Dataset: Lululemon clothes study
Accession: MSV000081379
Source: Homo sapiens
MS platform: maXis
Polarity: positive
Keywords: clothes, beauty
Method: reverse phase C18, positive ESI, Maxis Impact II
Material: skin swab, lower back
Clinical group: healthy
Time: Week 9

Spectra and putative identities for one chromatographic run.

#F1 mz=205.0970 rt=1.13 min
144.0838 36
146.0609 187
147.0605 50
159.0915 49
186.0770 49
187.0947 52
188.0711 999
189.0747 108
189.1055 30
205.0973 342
Level 3: C11H12N2O2 | [M+H]+ | Tryptophan or isomer | NC(Cc1c[nH]c2ccccc12)C(=O)O The spectrum does not separate it from O=C(O)CNCc1c[nH]c2ccccc12. (Organoheterocyclic compounds / Indoles and derivatives).
Peak formulas, by exact mass: 146.0609 C9H8NO+; 159.0915 C10H11N2+; 188.0711 C11H10NO2+; 205.0973 C11H13N2O2+ (precursor)

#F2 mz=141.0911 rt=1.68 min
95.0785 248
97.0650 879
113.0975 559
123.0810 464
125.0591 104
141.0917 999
The ion is C8H13O2+.
Peak formulas, by exact mass: 97.0650 C6H9O+; 113.0975 C7H13O+; 123.0810 C8H11O+; 125.0591 C7H9O2+; 141.0917 C8H13O2+ (precursor)

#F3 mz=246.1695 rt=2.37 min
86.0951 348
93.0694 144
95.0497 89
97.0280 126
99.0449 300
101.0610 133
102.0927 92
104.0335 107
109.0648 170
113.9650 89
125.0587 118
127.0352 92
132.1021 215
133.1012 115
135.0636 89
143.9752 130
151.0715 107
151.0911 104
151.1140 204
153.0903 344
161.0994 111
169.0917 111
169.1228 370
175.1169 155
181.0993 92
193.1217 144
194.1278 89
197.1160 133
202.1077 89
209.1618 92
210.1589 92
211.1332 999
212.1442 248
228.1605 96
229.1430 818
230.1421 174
The ion is C12H24NO4+.
Peak formulas, by exact mass: 93.0694 C7H9+; 95.0497 C6H7O+; 97.0280 C5H5O2+; 99.0449 C5H7O2+; 101.0610 C5H9O2+; 109.0648 C7H9O+; 125.0587 C7H9O2+; 133.1012 C10H13+; 135.0636 C5H11O4+; 153.0903 C9H13O2+; 169.1228 C10H17O2+; 193.1217 C12H17O2+; 197.1160 C11H17O3+; 202.1077 C9H16NO4+; 211.1332 C12H19O3+; 228.1605 C12H22NO3+; 229.1430 C12H21O4+

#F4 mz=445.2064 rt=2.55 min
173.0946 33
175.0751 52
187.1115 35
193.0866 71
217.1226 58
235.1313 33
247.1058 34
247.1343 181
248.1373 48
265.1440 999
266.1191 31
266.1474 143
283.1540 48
Level 3: C21H32O10 | [M+H]+ | CC(C=CC1(O)C2(C)COC1(C)CC(OC1OC(CO)C(O)C(O)C1O)C2)=CC(=O)O or isomer. Belongs to Prenol lipids.
Peak formulas, by exact mass: 187.1115 C13H15O+; 193.0866 C11H13O3+; 217.1226 C14H17O2+; 235.1313 C14H19O3+; 247.1343 C15H19O3+; 265.1440 C15H21O4+

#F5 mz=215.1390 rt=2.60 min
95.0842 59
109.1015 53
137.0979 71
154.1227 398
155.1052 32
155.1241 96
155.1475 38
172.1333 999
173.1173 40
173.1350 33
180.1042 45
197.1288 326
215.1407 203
The ion is C10H19N2O3+.
Peak formulas, by exact mass: 95.0842 C7H11+; 109.1015 C8H13+; 137.0979 C9H13O+; 154.1227 C9H16NO+; 172.1333 C9H18NO2+; 197.1288 C10H17N2O2+; 215.1407 C10H19N2O3+ (precursor)

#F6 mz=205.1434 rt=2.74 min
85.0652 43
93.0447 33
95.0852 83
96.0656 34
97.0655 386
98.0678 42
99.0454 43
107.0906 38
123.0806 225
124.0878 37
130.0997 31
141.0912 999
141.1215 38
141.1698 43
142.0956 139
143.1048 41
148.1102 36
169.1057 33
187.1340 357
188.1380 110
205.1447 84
Ion C10H21O4+, likely [M+H]+ of C10H20O4; structure open.
Peak formulas, by exact mass: 85.0652 C5H9O+; 95.0852 C7H11+; 97.0655 C6H9O+; 99.0454 C5H7O2+; 123.0806 C8H11O+; 141.0912 C8H13O2+; 187.1340 C10H19O3+; 205.1447 C10H21O4+ (precursor)

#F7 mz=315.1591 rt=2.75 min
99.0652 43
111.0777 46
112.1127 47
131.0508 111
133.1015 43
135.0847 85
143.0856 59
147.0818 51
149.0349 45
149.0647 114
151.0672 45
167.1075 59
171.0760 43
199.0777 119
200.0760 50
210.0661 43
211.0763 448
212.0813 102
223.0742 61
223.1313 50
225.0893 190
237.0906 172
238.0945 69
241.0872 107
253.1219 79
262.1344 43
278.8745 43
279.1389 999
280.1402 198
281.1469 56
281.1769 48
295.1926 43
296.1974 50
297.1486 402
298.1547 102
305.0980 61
The ion is C19H23O4+.
Peak formulas, by exact mass: 131.0508 C9H7O+; 133.1015 C10H13+; 143.0856 C11H11+; 147.0818 C10H11O+; 167.1075 C10H15O2+; 199.0777 C13H11O2+; 211.0763 C14H11O2+; 223.1313 C13H19O3+; 225.0893 C15H13O2+; 237.0906 C16H13O2+; 241.0872 C15H13O3+; 253.1219 C17H17O2+; 279.1389 C19H19O2+; 297.1486 C19H21O3+

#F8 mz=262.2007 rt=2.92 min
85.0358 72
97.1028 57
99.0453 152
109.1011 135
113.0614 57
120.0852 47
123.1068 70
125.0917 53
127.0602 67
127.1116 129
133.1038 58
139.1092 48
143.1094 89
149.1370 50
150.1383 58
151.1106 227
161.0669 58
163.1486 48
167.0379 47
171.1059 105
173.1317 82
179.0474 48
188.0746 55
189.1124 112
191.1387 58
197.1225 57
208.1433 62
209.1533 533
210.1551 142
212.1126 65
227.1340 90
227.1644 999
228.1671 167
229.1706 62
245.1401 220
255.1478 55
Ion C13H28NO4+, likely [M+NH4]+ of C13H24O4; structure open.
Peak formulas, by exact mass: 97.1028 C7H13+; 99.0453 C5H7O2+; 109.1011 C8H13+; 113.0614 C6H9O2+; 127.1116 C8H15O+; 151.1106 C10H15O+; 163.1486 C12H19+; 173.1317 C13H17+; 189.1124 C9H17O4+; 209.1533 C13H21O2+; 227.1644 C13H23O3+

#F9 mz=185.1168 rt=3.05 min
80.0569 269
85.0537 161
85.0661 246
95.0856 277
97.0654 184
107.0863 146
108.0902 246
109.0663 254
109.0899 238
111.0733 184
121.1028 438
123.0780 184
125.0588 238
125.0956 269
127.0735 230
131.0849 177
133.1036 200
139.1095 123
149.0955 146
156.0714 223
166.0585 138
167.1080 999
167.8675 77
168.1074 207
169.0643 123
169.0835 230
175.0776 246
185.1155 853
The ion is C10H17O3+.
Peak formulas, by exact mass: 85.0661 C5H9O+; 95.0856 C7H11+; 97.0654 C6H9O+; 107.0863 C8H11+; 109.0663 C7H9O+; 121.1028 C9H13+; 125.0588 C7H9O2+; 125.0956 C8H13O+; 131.0849 C10H11+; 149.0955 C10H13O+; 167.1080 C10H15O2+; 185.1155 C10H17O3+ (precursor)

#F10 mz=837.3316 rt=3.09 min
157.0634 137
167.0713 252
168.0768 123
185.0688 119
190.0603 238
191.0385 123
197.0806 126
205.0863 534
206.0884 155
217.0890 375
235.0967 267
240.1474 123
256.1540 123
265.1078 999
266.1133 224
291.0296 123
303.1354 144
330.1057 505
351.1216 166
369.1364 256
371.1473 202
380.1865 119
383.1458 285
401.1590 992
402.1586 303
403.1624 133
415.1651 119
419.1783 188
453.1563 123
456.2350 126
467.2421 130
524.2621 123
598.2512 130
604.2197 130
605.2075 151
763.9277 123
The ion is C44H53O16+.
Peak formulas, by exact mass: 157.0634 C11H9O+; 167.0713 C9H11O3+; 197.0806 C10H13O4+; 205.0863 C12H13O3+; 235.0967 C13H15O4+; 265.1078 C14H17O5+; 303.1354 C21H19O2+; 351.1216 C21H19O5+; 401.1590 C22H25O7+; 415.1651 C30H23O2+; 467.2421 C28H35O6+

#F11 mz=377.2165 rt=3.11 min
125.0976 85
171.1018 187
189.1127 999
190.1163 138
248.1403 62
The ion is C18H33O8+. Likely class: Fatty Acyls.
Peak formulas, by exact mass: 125.0976 C8H13O+; 171.1018 C9H15O3+; 189.1127 C9H17O4+

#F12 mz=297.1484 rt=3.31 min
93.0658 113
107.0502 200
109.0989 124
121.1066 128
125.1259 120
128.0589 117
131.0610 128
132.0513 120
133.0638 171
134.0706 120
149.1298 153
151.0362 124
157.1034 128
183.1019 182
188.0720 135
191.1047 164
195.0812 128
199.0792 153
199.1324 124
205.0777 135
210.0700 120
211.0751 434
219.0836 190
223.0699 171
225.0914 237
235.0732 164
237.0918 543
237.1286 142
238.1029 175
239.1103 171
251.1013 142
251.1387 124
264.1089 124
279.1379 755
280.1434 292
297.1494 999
The ion is C19H21O3+.
Peak formulas, by exact mass: 107.0502 C7H7O+; 133.0638 C9H9O+; 183.1019 C10H15O3+; 191.1047 C12H15O2+; 195.0812 C14H11O+; 211.0751 C14H11O2+; 225.0914 C15H13O2+; 235.0732 C16H11O2+; 237.0918 C16H13O2+; 237.1286 C17H17O+; 279.1379 C19H19O2+; 297.1494 C19H21O3+ (precursor)

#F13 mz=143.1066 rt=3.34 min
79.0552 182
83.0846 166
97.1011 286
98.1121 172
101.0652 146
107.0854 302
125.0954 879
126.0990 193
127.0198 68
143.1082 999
The ion is C8H15O2+. Likely class: Lactones.
Peak formulas, by exact mass: 79.0552 C6H7+; 83.0846 C6H11+; 97.1011 C7H13+; 107.0854 C8H11+; 125.0954 C8H13O+; 143.1082 C8H15O2+ (precursor)

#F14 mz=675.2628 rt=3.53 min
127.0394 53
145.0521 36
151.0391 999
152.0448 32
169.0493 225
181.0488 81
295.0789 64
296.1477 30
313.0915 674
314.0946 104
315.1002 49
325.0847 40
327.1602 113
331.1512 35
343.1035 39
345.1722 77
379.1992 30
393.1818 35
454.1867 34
Ion C34H43O14+, likely [M+H]+ of C34H42O14; structure open. Likely class: Lignan glycosides.
Ranked candidates for C34H42O14 [M+H]+: COc1cc(CC(CO)C(CO)Cc2ccc(OC3OC(COC(=O)c4ccc(O)c(OC)c4)C(O)C(O)C3O)c(OC)c2)ccc1O: 0.44; other: 0.56
Peak formulas, by exact mass: 127.0394 C6H7O3+; 151.0391 C8H7O3+; 169.0493 C8H9O4+; 181.0488 C9H9O4+; 313.0915 C14H17O8+; 325.0847 C22H13O3+; 327.1602 C20H23O4+

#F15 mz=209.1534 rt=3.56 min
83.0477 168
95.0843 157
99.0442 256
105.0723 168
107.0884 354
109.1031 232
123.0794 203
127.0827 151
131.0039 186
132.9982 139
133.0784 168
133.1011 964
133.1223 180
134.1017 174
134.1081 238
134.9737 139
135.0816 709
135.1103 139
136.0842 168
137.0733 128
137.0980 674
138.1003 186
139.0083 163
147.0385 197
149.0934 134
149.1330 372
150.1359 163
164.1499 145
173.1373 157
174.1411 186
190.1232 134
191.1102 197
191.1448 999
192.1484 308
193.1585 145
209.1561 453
The ion is C13H21O2+.
Peak formulas, by exact mass: 83.0477 C5H7O+; 95.0843 C7H11+; 99.0442 C5H7O2+; 109.1031 C8H13+; 123.0794 C8H11O+; 133.1011 C10H13+; 133.1223 C7H17O2+; 135.0816 C9H11O+; 137.0980 C9H13O+; 149.1330 C11H17+; 191.1448 C13H19O+; 209.1561 C13H21O2+ (precursor)

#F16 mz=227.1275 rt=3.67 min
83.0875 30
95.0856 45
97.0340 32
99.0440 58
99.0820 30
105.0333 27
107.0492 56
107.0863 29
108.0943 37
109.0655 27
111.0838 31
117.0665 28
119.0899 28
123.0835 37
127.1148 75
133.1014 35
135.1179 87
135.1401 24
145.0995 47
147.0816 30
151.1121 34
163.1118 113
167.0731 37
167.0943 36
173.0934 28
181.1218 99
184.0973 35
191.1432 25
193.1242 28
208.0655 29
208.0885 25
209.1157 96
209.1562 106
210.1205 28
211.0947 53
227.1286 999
The ion is C12H19O4+.
Peak formulas, by exact mass: 95.0856 C7H11+; 99.0440 C5H7O2+; 99.0820 C6H11O+; 105.0333 C7H5O+; 107.0492 C7H7O+; 107.0863 C8H11+; 109.0655 C7H9O+; 133.1014 C10H13+; 135.1179 C10H15+; 145.0995 C11H13+; 147.0816 C10H11O+; 151.1121 C10H15O+; 163.1118 C11H15O+; 181.1218 C11H17O2+; 209.1157 C12H17O3+; 211.0947 C11H15O4+; 227.1286 C12H19O4+ (precursor)

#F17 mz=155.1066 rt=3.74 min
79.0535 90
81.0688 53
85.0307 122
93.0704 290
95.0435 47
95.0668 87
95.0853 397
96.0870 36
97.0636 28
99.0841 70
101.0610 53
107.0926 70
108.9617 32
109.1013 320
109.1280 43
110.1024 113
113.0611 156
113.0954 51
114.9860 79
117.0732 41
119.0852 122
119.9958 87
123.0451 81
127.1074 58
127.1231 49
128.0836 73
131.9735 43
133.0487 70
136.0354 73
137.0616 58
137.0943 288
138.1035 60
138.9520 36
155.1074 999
Ion C9H15O2+, likely [M+H]+ of C9H14O2; structure open. Likely class: Lactones.
Ranked candidates for C9H14O2 [M+H]+: Octahydrocoumarin, trans-(-)-, O=C1CCC2CCCCC2O1: 0.33; 5-pent-1-enyloxolan-2-one, CCCC=CC1CCC(=O)O1: 0.18; 5-(3-methylbut-1-enyl)oxolan-2-one, CC(C)C=CC1CCC(=O)O1: 0.05; 5-(2,2-dimethylcyclopropyl)oxolan-2-one, CC1(C)CC1C1CCC(=O)O1: 0.03; other: 0.41
Peak formulas, by exact mass: 79.0535 C6H7+; 81.0688 C6H9+; 93.0704 C7H9+; 95.0853 C7H11+; 97.0636 C6H9O+; 101.0610 C5H9O2+; 109.1013 C8H13+; 113.0611 C6H9O2+; 113.0954 C7H13O+; 119.0852 C9H11+; 137.0943 C9H13O+; 155.1074 C9H15O2+ (precursor)

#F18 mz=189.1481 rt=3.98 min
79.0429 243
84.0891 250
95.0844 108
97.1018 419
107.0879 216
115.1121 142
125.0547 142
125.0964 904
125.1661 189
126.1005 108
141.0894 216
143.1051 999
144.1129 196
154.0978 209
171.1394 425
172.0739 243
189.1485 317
Ion C10H21O3+, likely [M+H]+ of C10H20O3; structure open. Likely class: Fatty Acyls.
Ranked candidates for C10H20O3 [M+H]+: ethyl 8-hydroxyoctanoate, CCOC(=O)CCCCCCCO: 0.44; r-ethyl-3-hydroxyoctanoate, CCCCCC(O)CC(=O)OCC: 0.03; other: 0.53
Peak formulas, by exact mass: 95.0844 C7H11+; 97.1018 C7H13+; 115.1121 C7H15O+; 125.0964 C8H13O+; 141.0894 C8H13O2+; 143.1051 C8H15O2+; 171.1394 C10H19O2+; 189.1485 C10H21O3+ (precursor)
